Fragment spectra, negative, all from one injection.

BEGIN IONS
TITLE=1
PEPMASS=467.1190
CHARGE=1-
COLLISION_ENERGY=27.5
59.0137 60 C2H3O2-
61.9883 86
71.0137 69 C3H3O2-
85.0294 40 C4H5O2-
96.9600 90
101.0245 38 C4H5O3-
107.0138 81
123.0088 257
124.0168 57 C6H4O3-•
125.0244 331 C6H5O3-
138.0322 153
139.0035 71
139.0402 42 C7H7O3-
140.0118 41
151.0037 82
153.0195 40 C7H5O4-
153.0558 32 C8H9O3-
168.0061 60 C7H4O5-•
169.0142 423 C7H5O5-
183.0295 72 C8H7O5-
313.0565 89
467.1177 999 C21H23O12- (precursor)
END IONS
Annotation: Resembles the [M-H]- spectrum of Eucalmaidin B (CC(C)(O)C1CC=C(C(=O)OCC2OC(Oc3c(O)cc(C(=O)O)cc3O)C(O)C(O)C2O)CC1, m/z 497.1664); the precursor differs by -C2H6. 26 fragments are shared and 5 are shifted. So [M-H]- of C21H24O12. Treat the relationship as a lead only.

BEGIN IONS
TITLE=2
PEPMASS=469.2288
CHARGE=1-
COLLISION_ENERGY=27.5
59.0137 727 C2H3O2-
71.0137 260 C3H3O2-
73.0295 119 C3H5O2-
83.0137 75 C4H3O2-
85.0295 160 C4H5O2-
89.0243 54 C3H5O3-
96.9601 260
99.0088 60 C4H3O3-
101.0244 395 C4H5O3-
113.0244 138 C5H5O3-
119.0503 102 C8H7O-
131.0350 433 C5H7O4-
145.0295 68 C9H5O2-
161.0454 99 C6H9O5-
161.0607 101 C10H9O2-
163.0402 126 C9H7O3-
205.0505 95 C11H9O4-
265.0719 60
277.1653 999 C13H25O6-
278.1689 50
323.1345 61 C13H23O9-
409.2075 323 C18H33O10- (C2H4O2 lost)
END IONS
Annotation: C20H37O12-; most likely C18H34O10 as [M+CH3COO]-. No structure assigned. Likely class: Fatty Acyls.

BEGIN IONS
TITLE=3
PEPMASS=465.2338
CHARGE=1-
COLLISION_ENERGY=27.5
57.0345 64
59.0138 999 C2H3O2-
61.9883 42
71.0138 223 C3H3O2-
85.0297 24 C4H5O2-
89.0245 339 C3H5O3-
101.0245 110 C4H5O3-
113.0245 102 C5H5O3-
119.0350 136 C4H7O4-
131.0354 26
143.0349 38 C6H7O4-
149.0971 189
161.0457 55 C6H9O5-
167.1077 325
179.0561 172 C6H11O6-
225.1494 74
405.2126 248 C19H33O9- (C2H4O2 lost)
END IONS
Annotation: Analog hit: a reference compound | CC(O)C=CC1(O)C(C)C(OC2OC(CO)C(O)C(O)C2O)C(O)CC1(C)C | [M+HCOO]- | delta +14.0157 | +CH2. 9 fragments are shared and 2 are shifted. That gives C20H36O9 ([M+HCOO]-). Likely change: one more CH2 (methylated form or homolog). Treat the relationship as a lead only. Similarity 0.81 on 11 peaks.

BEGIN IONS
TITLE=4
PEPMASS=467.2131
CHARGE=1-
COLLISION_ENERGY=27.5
59.0138 999 C2H3O2-
61.9883 83
71.0138 420 C3H3O2-
73.0294 289 C3H5O2-
85.0295 177 C4H5O2-
87.0086 100 C3H3O3-
89.0244 341 C3H5O3-
96.9601 142
101.0244 564 C4H5O3-
103.0402 179 C4H7O3-
113.0244 133 C5H5O3-
115.0401 73 C5H7O3-
119.0349 127 C4H7O4-
131.0349 142 C5H7O4-
143.0349 121 C6H7O4-
163.0612 719 C6H11O5-
173.1183 144 C9H17O3-
205.0713 199 C8H13O6-
265.0935 64 C10H17O8-
335.1710 165 C15H27O8-
407.1917 424 C18H31O10- (C2H4O2 lost)
467.2137 539 C20H35O12- (precursor)
END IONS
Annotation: The ion is C20H35O12-.

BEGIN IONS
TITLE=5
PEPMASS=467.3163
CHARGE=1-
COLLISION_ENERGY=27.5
391.2641 63 C27H35O2- (C3H8O2 lost)
405.2785 37
407.2956 47 C28H39O2- (C2H4O2 lost)
421.3108 861 C29H41O2- (CH2O2 lost)
422.3139 92
423.3271 31
467.3162 999 C30H43O4- (precursor)
END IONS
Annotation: The ion is C30H43O4-. Likely class: Prenol lipids.

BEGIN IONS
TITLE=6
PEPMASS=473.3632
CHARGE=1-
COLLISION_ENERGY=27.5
59.0137 18 C2H3O2-
61.9883 6
97.0175 5
273.1862 9
327.7014 5
393.2809 13 C27H37O2- (C3H12O2 lost)
409.2726 14
409.3181 26
411.3281 16 C28H43O2- (C2H6O2 lost)
423.2895 7
425.3061 27 C28H41O3- (C2H8O lost)
427.3223 13 C28H43O3- (C2H6O lost)
437.3062 19
439.3245 13 C29H43O3- (CH6O lost)
441.2993 39
445.3357 8
455.3178 15
457.3329 232 C29H45O4- (CH4 lost)
458.3377 16
473.3646 999 C30H49O4- (precursor)
END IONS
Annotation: The ion is C30H49O4-.

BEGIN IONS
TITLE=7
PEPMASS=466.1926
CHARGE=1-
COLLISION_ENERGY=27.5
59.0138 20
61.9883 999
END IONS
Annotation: Level 4: C19H32NO12-.

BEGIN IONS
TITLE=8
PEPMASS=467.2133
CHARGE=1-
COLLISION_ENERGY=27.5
59.0138 999 C2H3O2-
71.0138 350 C3H3O2-
73.0294 264 C3H5O2-
85.0295 124 C4H5O2-
87.0088 102 C3H3O3-
89.0245 374 C3H5O3-
96.9601 91
101.0244 551 C4H5O3-
103.0401 177 C4H7O3-
113.0246 95 C5H5O3-
115.0399 89 C5H7O3-
119.0350 128 C4H7O4-
131.0349 116 C5H7O4-
143.0351 143 C6H7O4-
145.0507 67 C6H9O4-
163.0611 769 C6H11O5-
205.0714 253 C8H13O6-
231.1595 69
265.0928 72 C10H17O8-
335.1707 68 C15H27O8-
407.1918 433 C18H31O10- (C2H4O2 lost)
467.2128 244 C20H35O12- (precursor)
END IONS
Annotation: The ion is C20H35O12-.

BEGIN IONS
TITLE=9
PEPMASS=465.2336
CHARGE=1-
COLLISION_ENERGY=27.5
59.0138 999 C2H3O2-
61.9883 65
71.0138 170 C3H3O2-
73.0294 27 C3H5O2-
85.0296 46 C4H5O2-
89.0244 196 C3H5O3-
96.9601 68
101.0244 105 C4H5O3-
113.0245 71 C5H5O3-
119.0350 85 C4H7O4-
151.0034 30
151.0402 20
161.0456 90 C6H9O5-
179.0562 87 C6H11O6-
243.1597 40
405.2127 336 C19H33O9- (C2H4O2 lost)
406.2169 22
465.2389 34 C21H37O11- (precursor)
END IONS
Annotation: Level 3: related to the [M+HCOO]- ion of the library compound, CC(O)C=CC1(O)C(C)C(OC2OC(CO)C(O)C(O)C2O)C(O)CC1(C)C, with +CH2 (+14.0157 Da). (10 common, 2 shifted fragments) Likely C20H36O9, observed as [M+HCOO]-. Suggests one more CH2 (methylated form or homolog). The formula is firmer than the structure. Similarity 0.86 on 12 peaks.

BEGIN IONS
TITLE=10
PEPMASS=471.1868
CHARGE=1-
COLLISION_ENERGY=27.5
59.0138 999 C2H3O2-
71.0138 88 C3H3O2-
79.9574 50
89.0245 72 C3H5O3-
95.9525 35
96.9601 505
98.9560 45
101.0243 53 C4H5O3-
110.9761 32
113.0245 74 C5H5O3-
119.0350 26
159.0813 25
161.1335 127 C12H17-
187.1128 295 C13H15O-
205.1232 391 C13H17O2-
229.1233 86 C15H17O2-
247.1345 27
249.1127 73
260.0356 56
265.1434 30
309.1342 193 C16H21O6-
471.1895 69 C22H31O11- (precursor)
END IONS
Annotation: C22H31O11-; most likely C22H32O11 as [M-H]-. No structure assigned.

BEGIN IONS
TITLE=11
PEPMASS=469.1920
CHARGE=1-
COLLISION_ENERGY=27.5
59.0137 831 C2H3O2-
61.9883 112
71.0138 405 C3H3O2-
73.0294 218 C3H5O2-
75.0087 144 C2H3O3-
85.0294 184 C4H5O2-
89.0244 278 C3H5O3-
96.9601 580
101.0243 387 C4H5O3-
101.0608 999 C5H9O2-
103.0399 228 C4H7O3-
119.0350 106 C4H7O4-
125.0244 372 C6H5O3-
163.0612 375 C6H11O5-
169.0142 122 C7H5O5-
193.0504 92 C10H9O4-
204.9962 120
220.0198 132
235.0433 168
299.9901 134
307.1028 312
409.1706 119
END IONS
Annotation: The ion is C19H33O13-.

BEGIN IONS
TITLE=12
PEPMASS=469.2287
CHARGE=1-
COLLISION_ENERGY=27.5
59.0138 694 C2H3O2-
71.0137 278 C3H3O2-
73.0295 152 C3H5O2-
79.9574 44
83.0139 130 C4H3O2-
85.0295 172 C4H5O2-
89.0244 53 C3H5O3-
96.9600 243
99.0084 71 C4H3O3-
101.0244 391 C4H5O3-
113.0244 164 C5H5O3-
119.0502 57 C8H7O-
137.0244 42 C7H5O3-
151.0037 66
161.0460 110 C6H9O5-
205.0505 44 C11H9O4-
263.1497 655 C12H23O6-
271.0609 252
277.1659 95 C13H25O6-
409.2074 999 C18H33O10- (C2H4O2 lost)
410.2108 72
469.2224 115
END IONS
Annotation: The ion is C20H37O12-.

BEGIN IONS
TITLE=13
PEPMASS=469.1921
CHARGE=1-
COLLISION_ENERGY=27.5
59.0137 932 C2H3O2-
61.9882 92
71.0138 350 C3H3O2-
72.9930 48 C2HO3-
73.0294 278 C3H5O2-
85.0294 141 C4H5O2-
87.0087 98 C3H3O3-
89.0244 337 C3H5O3-
96.9601 782
101.0244 619 C4H5O3-
103.0401 235 C4H7O3-
113.0244 67 C5H5O3-
115.0399 62 C5H7O3-
119.0349 135 C4H7O4-
125.0245 63 C6H5O3-
131.0348 114 C5H7O4-
143.0349 137 C6H7O4-
145.0508 93 C6H9O4-
163.0611 999 C6H11O5-
205.0713 280 C8H13O6-
265.0927 131 C10H17O8-
409.1701 243
END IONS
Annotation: The ion is C19H33O13-.

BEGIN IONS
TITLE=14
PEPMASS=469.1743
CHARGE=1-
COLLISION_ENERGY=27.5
79.9573 43
96.9601 999 HO4S-
289.1112 218 C13H21O5S-
291.1269 32
469.1745 631 C19H33O11S- (precursor)
END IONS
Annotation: C19H33O11S-; most likely C19H34O11S as [M-H]-. No structure assigned.
Structure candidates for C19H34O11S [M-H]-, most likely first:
- CC(C=CC1C(C)C(O)C(O)CC1(C)C)OC1OC(CO)C(OS(=O)(=O)O)C(O)C1O (0.10)
- something else (0.90)

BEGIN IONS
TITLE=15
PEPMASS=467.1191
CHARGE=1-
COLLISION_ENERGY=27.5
57.0345 101 C3H5O-
59.0138 85 C2H3O2-
71.0138 28
109.0293 36
111.0088 41 C5H3O3-
123.0453 30
125.0244 999 C6H5O3-
133.0295 27
137.0246 53 C7H5O3-
139.0035 79
140.0114 24
153.0195 56 C7H5O4-
161.0243 266 C9H5O3-
164.0116 51
165.0191 40 C8H5O4-
169.0138 24
181.0139 32
195.0301 24
287.0561 54 C15H11O6-
304.0594 26
305.0664 312 C15H13O7-
467.1187 443 C21H23O12- (precursor)
END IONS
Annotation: C21H23O12-; most likely C21H24O12 as [M-H]-. No structure assigned.
Structure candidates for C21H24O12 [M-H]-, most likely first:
- OCC1OC(Oc2c(O)cc(O)c3c2OC(c2ccc(O)c(O)c2)C(O)C3)C(O)C(O)C1O (0.10)
- OCC1OC(Oc2c(O)cc3c(c2O)CC(O)C(c2ccc(O)c(O)c2)O3)C(O)C(O)C1O (0.05)
- something else (0.85)

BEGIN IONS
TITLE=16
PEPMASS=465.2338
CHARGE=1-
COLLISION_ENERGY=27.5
59.0138 999 C2H3O2-
61.9883 83
71.0138 82 C3H3O2-
85.0297 22
89.0244 94 C3H5O3-
101.0243 51 C4H5O3-
113.0246 32
119.0350 54 C4H7O4-
125.0242 23
161.0457 31
179.0562 42 C6H11O6-
303.0491 22
405.2126 199 C19H33O9- (C2H4O2 lost)
465.2368 44 C21H37O11- (precursor)
END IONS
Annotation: The ion is C21H37O11-.

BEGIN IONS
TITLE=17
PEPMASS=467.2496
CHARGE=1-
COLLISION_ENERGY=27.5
59.0138 999 C2H3O2-
61.9883 61
71.0138 80 C3H3O2-
89.0244 103 C3H5O3-
101.0244 58 C4H5O3-
113.0244 39
119.0349 48 C4H7O4-
125.0241 20
161.0457 40 C6H9O5-
169.0141 23
179.0560 51 C6H11O6-
245.1752 36
391.0302 24
407.2281 191 C19H35O9- (C2H4O2 lost)
END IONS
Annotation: The ion is C21H39O11-.

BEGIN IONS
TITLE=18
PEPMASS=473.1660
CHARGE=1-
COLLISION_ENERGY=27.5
57.0343 40 C3H5O-
59.0138 244 C2H3O2-
71.0138 281 C3H3O2-
72.9932 51 C2HO3-
75.0087 202 C2H3O3-
85.0295 297 C4H5O2-
87.0086 110 C3H3O3-
89.0244 87 C3H5O3-
95.0138 76 C5H3O2-
99.0088 126 C4H3O3-
101.0243 35
103.0037 33
113.0245 396 C5H5O3-
117.0193 45 C4H5O4-
135.1178 63 C10H15-
161.0968 42 C11H13O-
175.0246 40 C6H7O6-
179.1079 140 C11H15O2-
249.0613 288 C9H13O8-
267.0719 999 C9H15O9-
429.1760 370 C20H29O10- (CO2 lost)
473.1656 639 C21H29O12- (precursor)
END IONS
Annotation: C21H29O12-; most likely C21H30O12 as [M-H]-. No structure assigned.

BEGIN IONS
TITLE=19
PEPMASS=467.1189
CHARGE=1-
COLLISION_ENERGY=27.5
61.9883 79
71.0137 53 C3H3O2-
96.9601 409
107.0138 117
108.0218 106 C6H4O2-•
109.0297 52 C6H5O2-
113.0244 30
123.0088 148
123.0451 580 C7H7O2-
125.0244 558 C6H5O3-
138.0558 31
139.0035 51
151.0036 100
152.0115 147 C7H4O4-•
153.0200 55 C7H5O4-
153.0556 660 C8H9O3-
168.0061 47
169.0141 859 C7H5O5-
313.0562 423 C13H13O9-
315.0716 66 C13H15O9-
423.0917 86
467.1219 999 C21H23O12- (precursor)
END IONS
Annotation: The ion is C21H23O12-.

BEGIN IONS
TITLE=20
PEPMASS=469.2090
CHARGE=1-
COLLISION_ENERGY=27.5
59.0137 197 C2H3O2-
71.0138 333 C3H3O2-
71.0503 45 C4H7O-
73.0294 101 C3H5O2-
83.0141 36
83.0504 36
85.0294 154 C4H5O2-
89.0243 72 C3H5O3-
96.9603 36
99.0086 46 C4H3O3-
101.0244 220 C4H5O3-
101.0608 105 C5H9O2-
113.0245 154 C5H5O3-
119.0351 30
133.1025 29
135.1180 285 C10H15-
161.0456 191 C6H9O5-
161.0972 140 C11H13O-
179.1076 999 C11H15O2-
263.1128 148
425.2191 35
469.2091 441 C23H33O10- (precursor)
END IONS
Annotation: C23H33O10-; most likely C23H34O10 as [M-H]-. No structure assigned.

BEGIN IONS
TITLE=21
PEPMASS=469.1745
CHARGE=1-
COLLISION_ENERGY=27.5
79.9574 29
96.9601 999 HO4S-
469.1745 939 C19H33O11S- (precursor)
END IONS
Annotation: C19H33O11S-; most likely C19H34O11S as [M-H]-. No structure assigned.
Structure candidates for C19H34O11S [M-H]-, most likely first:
- CC(C=CC1C(C)C(O)C(O)CC1(C)C)OC1OC(CO)C(OS(=O)(=O)O)C(O)C1O (0.10)
- something else (0.90)

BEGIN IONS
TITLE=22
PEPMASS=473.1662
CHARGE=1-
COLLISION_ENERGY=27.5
59.0138 491 C2H3O2-
71.0138 462 C3H3O2-
72.9931 135 C2HO3-
75.0087 351 C2H3O3-
85.0295 487 C4H5O2-
87.0088 171 C3H3O3-
89.0245 130 C3H5O3-
95.0139 120 C5H3O2-
99.0089 199 C4H3O3-
113.0244 588 C5H5O3-
117.0192 72 C4H5O4-
123.0088 101
125.0243 110 C6H5O3-
135.1177 100 C10H15-
151.0032 65
161.0972 79 C11H13O-
169.0140 96 C7H5O5-
179.1076 331 C11H15O2-
249.0611 595 C9H13O8-
267.0718 999 C9H15O9-
429.1755 651
430.1807 76
END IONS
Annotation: C21H29O12-; most likely C21H30O12 as [M-H]-. No structure assigned.

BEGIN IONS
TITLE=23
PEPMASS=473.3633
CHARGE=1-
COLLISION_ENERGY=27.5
57.0345 8 C3H5O-
59.0137 19 C2H3O2-
60.9931 22 CHO3-
61.0387 5
97.0662 8 C6H9O-
112.8666 6
132.8955 5
182.8465 7
184.0031 5
201.1752 7
206.1267 6
386.7887 6
409.3476 71 C29H45O- (CH2O2 + H2O lost)
411.3239 9
423.3294 7 C29H43O2- (CH6O2 lost)
427.3197 31
439.3257 6
443.3528 14 C29H47O3- (CH2O lost)
455.3535 17 C30H47O3- (H2O lost)
457.3322 63 C29H45O4- (CH4 lost)
473.3640 999 C30H49O4- (precursor)
END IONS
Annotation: The ion is C30H49O4-.

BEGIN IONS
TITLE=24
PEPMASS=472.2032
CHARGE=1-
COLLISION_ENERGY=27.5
59.0137 71 C2H3O2-
61.9883 999
166.0507 73 C8H8NO3-
END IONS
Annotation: Level 4: C18H34NO13-.

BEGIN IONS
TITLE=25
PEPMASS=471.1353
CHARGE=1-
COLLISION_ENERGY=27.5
57.0344 28 C3H5O-
59.0139 40 C2H3O2-
71.0138 513 C3H3O2-
73.0295 39 C3H5O2-
83.0139 30 C4H3O2-
85.0295 269 C4H5O2-
87.0087 71 C3H3O3-
95.0138 34 C5H3O2-
101.0245 52 C4H5O3-
111.0088 33 C5H3O3-
113.0245 321 C5H5O3-
128.8922 345
131.0347 38 C5H7O4-
173.0456 64 C7H9O5-
201.0401 77 C8H9O6-
245.0667 39 C10H13O7-
249.0620 30 C9H13O8-
317.0871 41
339.0925 25
393.1040 39 C15H21O12- (C2H6O3 lost)
411.1137 108 C15H23O13- (C2H4O2 lost)
471.1351 999 C17H27O15- (precursor)
END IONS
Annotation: The ion is C17H27O15-. Likely class: Organooxygen compounds.

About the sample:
Source given for the study: Camellia sinensis
Acquired on: Q Exactive
Data set: Reference metabolome of Camellia sinensis, several tissues, redundant spectra removed
